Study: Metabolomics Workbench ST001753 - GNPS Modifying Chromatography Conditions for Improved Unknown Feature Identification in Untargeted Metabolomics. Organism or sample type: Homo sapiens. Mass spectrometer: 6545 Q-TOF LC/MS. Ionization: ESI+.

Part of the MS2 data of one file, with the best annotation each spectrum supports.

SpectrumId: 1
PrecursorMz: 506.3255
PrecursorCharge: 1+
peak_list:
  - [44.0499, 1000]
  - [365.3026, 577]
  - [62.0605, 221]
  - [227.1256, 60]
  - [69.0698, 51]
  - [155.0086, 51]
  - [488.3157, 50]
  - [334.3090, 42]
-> LPE 20:2, C25H48NO7P, [M+H]+; lysophosphatidylethanolamine by its class-specific fragments.
Peak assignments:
44.0499 = C2H6N+
62.0605 = C2H8NO+
69.0698 = C5H9+
334.3090 = C22H40NO+
365.3026 = C23H41O3+

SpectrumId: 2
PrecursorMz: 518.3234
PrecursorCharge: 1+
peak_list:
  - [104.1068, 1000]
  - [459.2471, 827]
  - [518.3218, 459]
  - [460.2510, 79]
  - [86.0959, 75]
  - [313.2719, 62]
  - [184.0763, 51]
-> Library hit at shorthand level: LPC 16:0 | C24H50NO7P | [M+Na]+.
Peak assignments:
86.0959 = C5H12N+
104.1068 = C5H14NO+
313.2719 = C19H37O3+
459.2471 = C21H41NaO7P+ (loss of C3H9N)
518.3218 = precursor

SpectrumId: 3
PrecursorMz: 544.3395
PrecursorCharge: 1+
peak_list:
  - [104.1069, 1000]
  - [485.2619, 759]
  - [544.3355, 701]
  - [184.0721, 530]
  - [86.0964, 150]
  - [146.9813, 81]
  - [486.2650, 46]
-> Level 3: C26H52NO7P | [M+Na]+ | LPC 18:1 or isomer.
Peak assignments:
86.0964 = C5H12N+
104.1069 = C5H14NO+
146.9813 = C2H5NaO4P+
485.2619 = C23H43NaO7P+ (loss of C3H9N)
544.3355 = precursor

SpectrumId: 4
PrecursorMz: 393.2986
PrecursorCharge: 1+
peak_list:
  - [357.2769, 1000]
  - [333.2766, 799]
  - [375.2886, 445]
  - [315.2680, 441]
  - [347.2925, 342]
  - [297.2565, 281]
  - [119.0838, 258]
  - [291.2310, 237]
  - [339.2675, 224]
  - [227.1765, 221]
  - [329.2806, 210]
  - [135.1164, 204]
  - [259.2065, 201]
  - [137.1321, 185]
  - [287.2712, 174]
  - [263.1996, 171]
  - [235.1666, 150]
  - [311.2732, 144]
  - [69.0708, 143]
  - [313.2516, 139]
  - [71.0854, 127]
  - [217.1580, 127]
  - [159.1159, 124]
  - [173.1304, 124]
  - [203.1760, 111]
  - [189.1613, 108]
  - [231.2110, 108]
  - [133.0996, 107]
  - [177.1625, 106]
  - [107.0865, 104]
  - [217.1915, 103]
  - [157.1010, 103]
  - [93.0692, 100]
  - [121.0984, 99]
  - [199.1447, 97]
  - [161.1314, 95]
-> Ion formula C24H41O4+; adduct and structure open. Confidence 0.99.
Peak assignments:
71.0854 = C5H11+
93.0692 = C7H9+
135.1164 = C10H15+
137.1321 = C10H17+
157.1010 = C12H13+
159.1159 = C12H15+
161.1314 = C12H17+
177.1625 = C13H21+
217.1580 = C15H21O+
231.2110 = C17H27+
263.1996 = C17H27O2+
291.2310 = C19H31O2+
297.2565 = C22H33+ (loss of C2H8O4)
311.2732 = C23H35+ (loss of CH6O4)
313.2516 = C22H33O+ (loss of C2H8O3)
315.2680 = C22H35O+ (loss of C2H6O3)
333.2766 = C22H37O2+ (loss of C2H4O2)
339.2675 = C24H35O+ (loss of 3 H2O)
347.2925 = C23H39O2+ (loss of CH2O2)
357.2769 = C24H37O2+ (loss of 2 H2O)
375.2886 = C24H39O3+ (loss of H2O)

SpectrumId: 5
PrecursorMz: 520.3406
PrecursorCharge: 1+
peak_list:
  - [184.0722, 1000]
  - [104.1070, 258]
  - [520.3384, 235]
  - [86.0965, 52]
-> lysophosphatidylcholine; LPC 18:2; C26H50NO7P; [M+H]+. Double-bond position and branching are not determined.
Peak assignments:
86.0965 = C5H12N+
104.1070 = C5H14NO+
184.0722 = C5H15NO4P+
520.3384 = precursor

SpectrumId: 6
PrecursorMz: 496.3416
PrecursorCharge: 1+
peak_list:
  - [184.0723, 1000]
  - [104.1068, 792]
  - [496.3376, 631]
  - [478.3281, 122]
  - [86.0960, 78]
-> lysophosphatidylcholine; LPC 16:0; C24H50NO7P; [M+H]+.
Peak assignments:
86.0960 = C5H12N+
104.1068 = C5H14NO+
184.0723 = C5H15NO4P+
478.3281 = C24H49NO6P+ (loss of H2O)
496.3376 = precursor

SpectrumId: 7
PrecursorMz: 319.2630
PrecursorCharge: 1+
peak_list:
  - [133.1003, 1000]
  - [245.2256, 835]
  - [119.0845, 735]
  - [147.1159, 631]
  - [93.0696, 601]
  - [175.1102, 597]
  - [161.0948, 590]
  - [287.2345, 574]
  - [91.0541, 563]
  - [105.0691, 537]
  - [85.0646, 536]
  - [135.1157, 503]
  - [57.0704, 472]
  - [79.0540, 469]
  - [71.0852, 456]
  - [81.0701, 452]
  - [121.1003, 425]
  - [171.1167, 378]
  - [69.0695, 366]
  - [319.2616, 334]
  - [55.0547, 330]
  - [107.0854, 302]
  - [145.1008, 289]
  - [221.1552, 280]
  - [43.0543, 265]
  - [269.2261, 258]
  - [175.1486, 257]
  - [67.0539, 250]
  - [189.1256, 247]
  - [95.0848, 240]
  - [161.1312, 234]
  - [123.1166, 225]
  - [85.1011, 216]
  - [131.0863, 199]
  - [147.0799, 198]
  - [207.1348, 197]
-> Ion formula C21H35O2+; adduct and structure open. Confidence 0.99.
Peak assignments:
43.0543 = C3H7+
55.0547 = C4H7+
57.0704 = C4H9+
67.0539 = C5H7+
69.0695 = C5H9+
71.0852 = C5H11+
79.0540 = C6H7+
81.0701 = C6H9+
85.0646 = C5H9O+
85.1011 = C6H13+
91.0541 = C7H7+
93.0696 = C7H9+
95.0848 = C7H11+
105.0691 = C8H9+
107.0854 = C8H11+
119.0845 = C9H11+
121.1003 = C9H13+
123.1166 = C9H15+
133.1003 = C10H13+
135.1157 = C10H15+
145.1008 = C11H13+
147.0799 = C10H11O+
147.1159 = C11H15+
161.0948 = C11H13O+
161.1312 = C12H17+
171.1167 = C13H15+
175.1486 = C13H19+
245.2256 = C18H29+ (loss of C3H6O2)
269.2261 = C20H29+ (loss of CH6O2)
319.2616 = precursor

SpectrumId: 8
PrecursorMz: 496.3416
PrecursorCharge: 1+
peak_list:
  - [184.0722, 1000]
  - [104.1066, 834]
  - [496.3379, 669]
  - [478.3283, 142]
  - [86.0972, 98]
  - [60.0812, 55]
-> Level 3: LPC 16:0 | C24H50NO7P | [M+H]+.
Peak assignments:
60.0812 = C3H10N+
86.0972 = C5H12N+
104.1066 = C5H14NO+
184.0722 = C5H15NO4P+
478.3283 = C24H49NO6P+ (loss of H2O)
496.3379 = precursor

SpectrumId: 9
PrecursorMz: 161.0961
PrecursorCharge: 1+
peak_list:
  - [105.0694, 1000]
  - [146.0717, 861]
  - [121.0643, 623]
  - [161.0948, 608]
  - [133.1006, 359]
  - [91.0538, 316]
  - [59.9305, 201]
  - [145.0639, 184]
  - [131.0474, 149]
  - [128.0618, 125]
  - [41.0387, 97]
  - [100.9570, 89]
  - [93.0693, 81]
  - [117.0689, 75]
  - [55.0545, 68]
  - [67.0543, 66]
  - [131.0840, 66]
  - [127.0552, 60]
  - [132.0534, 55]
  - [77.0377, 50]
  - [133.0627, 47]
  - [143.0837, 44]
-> Ion formula C11H13O+; adduct and structure open. Confidence 1.00.
Chance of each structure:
2,8-dimethyl-3,4-dihydro-2H-chromen-4-ol, Cc1cccc2c1OC(C)CC2O as [M+H-H2O]+ (0.04)
2,6-dimethyl-2H-chromene, Cc1ccc2c(c1)C=CC(C)O2 as [M+H]+ (0.03)
2,7-dimethyl-2H-chromene, Cc1ccc2c(c1)OC(C)C=C2 as [M+H]+ (0.03)
Cc1ccc2c(c1)C(O)C(C)CO2 as [M+H-H2O]+ (in silico) (0.03)
something else (0.87)
Peak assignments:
41.0387 = C3H5+
55.0545 = C4H7+
67.0543 = C5H7+ (loss of C6H6O)
77.0377 = C6H5+ (loss of C5H8O)
91.0538 = C7H7+ (loss of C4H6O)
93.0693 = C7H9+ (loss of C4H4O)
105.0694 = C8H9+ (loss of C3H4O)
117.0689 = C9H9+ (loss of C2H4O)
121.0643 = C8H9O+ (loss of C3H4)
128.0618 = C10H8+•
133.1006 = C10H13+ (loss of CO)
145.0639 = C10H9O+ (loss of CH4)
146.0717 = C10H10O+•
161.0948 = precursor

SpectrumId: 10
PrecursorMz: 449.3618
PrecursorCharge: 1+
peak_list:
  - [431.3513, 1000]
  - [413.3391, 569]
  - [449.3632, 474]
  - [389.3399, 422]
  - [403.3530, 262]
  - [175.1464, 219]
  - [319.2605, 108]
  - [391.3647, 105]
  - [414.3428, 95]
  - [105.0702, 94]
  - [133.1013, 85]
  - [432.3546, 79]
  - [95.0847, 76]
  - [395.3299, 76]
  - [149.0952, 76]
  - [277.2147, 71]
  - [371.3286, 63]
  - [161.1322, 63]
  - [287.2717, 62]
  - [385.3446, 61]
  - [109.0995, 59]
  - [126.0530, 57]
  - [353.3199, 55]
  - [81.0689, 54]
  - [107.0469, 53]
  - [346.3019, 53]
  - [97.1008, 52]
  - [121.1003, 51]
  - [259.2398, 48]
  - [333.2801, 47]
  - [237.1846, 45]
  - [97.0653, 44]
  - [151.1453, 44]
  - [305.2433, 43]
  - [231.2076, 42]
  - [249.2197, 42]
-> Ion formula C28H49O4+; adduct and structure open. Confidence 0.99.
Peak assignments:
81.0689 = C6H9+
95.0847 = C7H11+
97.0653 = C6H9O+
97.1008 = C7H13+
105.0702 = C8H9+
121.1003 = C9H13+
133.1013 = C10H13+
149.0952 = C10H13O+
161.1322 = C12H17+
237.1846 = C15H25O2+
249.2197 = C17H29O+
277.2147 = C18H29O2+
287.2717 = C21H35+
353.3199 = C26H41+ (loss of C2H8O4)
371.3286 = C26H43O+ (loss of C2H6O3)
385.3446 = C27H45O+ (loss of CH2O2 + H2O)
389.3399 = C26H45O2+ (loss of C2H4O2)
395.3299 = C28H43O+ (loss of 3 H2O)
413.3391 = C28H45O2+ (loss of 2 H2O)
431.3513 = C28H47O3+ (loss of H2O)
449.3632 = precursor

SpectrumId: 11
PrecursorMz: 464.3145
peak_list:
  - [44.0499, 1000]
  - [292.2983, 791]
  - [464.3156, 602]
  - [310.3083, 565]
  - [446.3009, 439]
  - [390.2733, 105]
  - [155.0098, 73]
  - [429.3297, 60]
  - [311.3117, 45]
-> Unassigned.

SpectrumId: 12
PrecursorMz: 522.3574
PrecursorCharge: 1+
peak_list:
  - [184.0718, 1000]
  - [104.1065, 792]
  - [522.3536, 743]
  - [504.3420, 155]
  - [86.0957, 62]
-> Fragments are those of a lysophosphatidylcholine. Mass fits LPC 18:1, C26H52NO7P, as [M+H]+. Double-bond position and branching are not determined.
Peak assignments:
86.0957 = C5H12N+
104.1065 = C5H14NO+
184.0718 = C9H12O4+•
504.3420 = C26H51NO6P+ (loss of H2O)
522.3536 = precursor

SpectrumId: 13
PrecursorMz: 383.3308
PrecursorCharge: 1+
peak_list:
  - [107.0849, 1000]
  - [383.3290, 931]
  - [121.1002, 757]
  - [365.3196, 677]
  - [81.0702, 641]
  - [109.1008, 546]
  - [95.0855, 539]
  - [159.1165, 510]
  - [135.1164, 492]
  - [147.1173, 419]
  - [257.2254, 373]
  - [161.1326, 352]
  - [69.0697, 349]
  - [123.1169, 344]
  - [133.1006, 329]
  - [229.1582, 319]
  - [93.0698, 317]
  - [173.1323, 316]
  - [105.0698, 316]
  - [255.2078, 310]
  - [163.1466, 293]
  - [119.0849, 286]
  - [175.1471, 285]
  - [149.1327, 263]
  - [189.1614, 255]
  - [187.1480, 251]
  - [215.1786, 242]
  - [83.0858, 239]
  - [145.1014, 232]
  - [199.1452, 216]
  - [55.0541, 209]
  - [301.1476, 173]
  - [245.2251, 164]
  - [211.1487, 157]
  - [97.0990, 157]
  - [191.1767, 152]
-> Ion formula C27H43O+; adduct and structure open. Likely class: Steroids and steroid derivatives. Confidence 1.00.
Peak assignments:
55.0541 = C4H7+
69.0697 = C5H9+
81.0702 = C6H9+
83.0858 = C6H11+
93.0698 = C7H9+
95.0855 = C7H11+
105.0698 = C8H9+
107.0849 = C8H11+
109.1008 = C8H13+
119.0849 = C9H11+
121.1002 = C9H13+
123.1169 = C9H15+
133.1006 = C10H13+
135.1164 = C10H15+
145.1014 = C11H13+
147.1173 = C11H15+
149.1327 = C11H17+
159.1165 = C12H15+
161.1326 = C12H17+
173.1323 = C13H17+
175.1471 = C13H19+
187.1480 = C14H19+
215.1786 = C16H23+
229.1582 = C16H21O+
245.2251 = C18H29+
257.2254 = C19H29+
365.3196 = C27H41+ (loss of H2O)
383.3290 = precursor

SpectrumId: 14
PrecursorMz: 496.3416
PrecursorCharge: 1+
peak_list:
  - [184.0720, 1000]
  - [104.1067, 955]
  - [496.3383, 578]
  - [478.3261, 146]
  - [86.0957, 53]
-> Lipid: LPC 16:0 (C24H50NO7P, [M+H]+).
Peak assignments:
86.0957 = C5H12N+
104.1067 = C5H14NO+
184.0720 = C5H15NO4P+
478.3261 = C24H49NO6P+ (loss of H2O)
496.3383 = precursor

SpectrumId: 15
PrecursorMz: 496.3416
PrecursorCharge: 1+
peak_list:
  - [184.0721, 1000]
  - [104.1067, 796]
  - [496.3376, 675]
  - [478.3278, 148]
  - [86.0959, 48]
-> [M+H]+ of LPC 16:0, C24H50NO7P (rule-based lipid annotation).
Peak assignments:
86.0959 = C5H12N+
104.1067 = C5H14NO+
184.0721 = C5H15NO4P+
478.3278 = C24H49NO6P+ (loss of H2O)
496.3376 = precursor

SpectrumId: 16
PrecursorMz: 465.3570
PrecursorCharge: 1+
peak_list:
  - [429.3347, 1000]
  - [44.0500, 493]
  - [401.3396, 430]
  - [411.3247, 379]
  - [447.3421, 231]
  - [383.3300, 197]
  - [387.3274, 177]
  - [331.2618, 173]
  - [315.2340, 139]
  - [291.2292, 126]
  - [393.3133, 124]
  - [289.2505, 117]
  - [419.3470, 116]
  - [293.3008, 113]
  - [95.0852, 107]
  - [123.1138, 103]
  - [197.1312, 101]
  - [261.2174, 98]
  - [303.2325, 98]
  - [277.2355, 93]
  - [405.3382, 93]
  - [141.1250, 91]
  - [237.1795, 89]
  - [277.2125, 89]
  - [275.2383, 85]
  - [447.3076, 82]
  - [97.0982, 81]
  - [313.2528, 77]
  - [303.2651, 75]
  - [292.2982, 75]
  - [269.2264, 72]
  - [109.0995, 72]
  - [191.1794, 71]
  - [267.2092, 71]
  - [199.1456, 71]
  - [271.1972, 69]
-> Ion formula C28H49O5+; adduct and structure open. Confidence 0.98.
Peak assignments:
95.0852 = C7H11+
191.1794 = C14H23+
197.1312 = C15H17+
277.2355 = C15H33O4+
331.2618 = C22H35O2+
383.3300 = C27H43O+ (loss of CH6O4)
393.3133 = C28H41O+ (loss of H8O4)
401.3396 = C27H45O2+ (loss of CH2O2 + H2O)
411.3247 = C28H43O2+ (loss of 3 H2O)
429.3347 = C28H45O3+ (loss of 2 H2O)

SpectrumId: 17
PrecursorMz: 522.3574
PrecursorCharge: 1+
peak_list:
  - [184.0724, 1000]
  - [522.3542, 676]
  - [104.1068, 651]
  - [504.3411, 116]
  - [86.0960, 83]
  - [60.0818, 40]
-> Level 3: LPC 18:1 | C26H52NO7P | [M+H]+. The chain is known only by its carbons and double bonds.
Peak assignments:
86.0960 = C5H12N+
104.1068 = C5H14NO+
184.0724 = C5H15NO4P+
522.3542 = precursor

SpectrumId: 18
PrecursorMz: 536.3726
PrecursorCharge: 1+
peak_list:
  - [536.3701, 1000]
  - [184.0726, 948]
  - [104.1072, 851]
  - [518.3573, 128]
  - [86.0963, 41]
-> Lipid: LPC 19:1 (C27H54NO7P, [M+H]+).
Peak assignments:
86.0963 = C5H12N+
104.1072 = C5H14NO+
184.0726 = C5H15NO4P+
518.3573 = C27H53NO6P+ (loss of H2O)
536.3701 = precursor
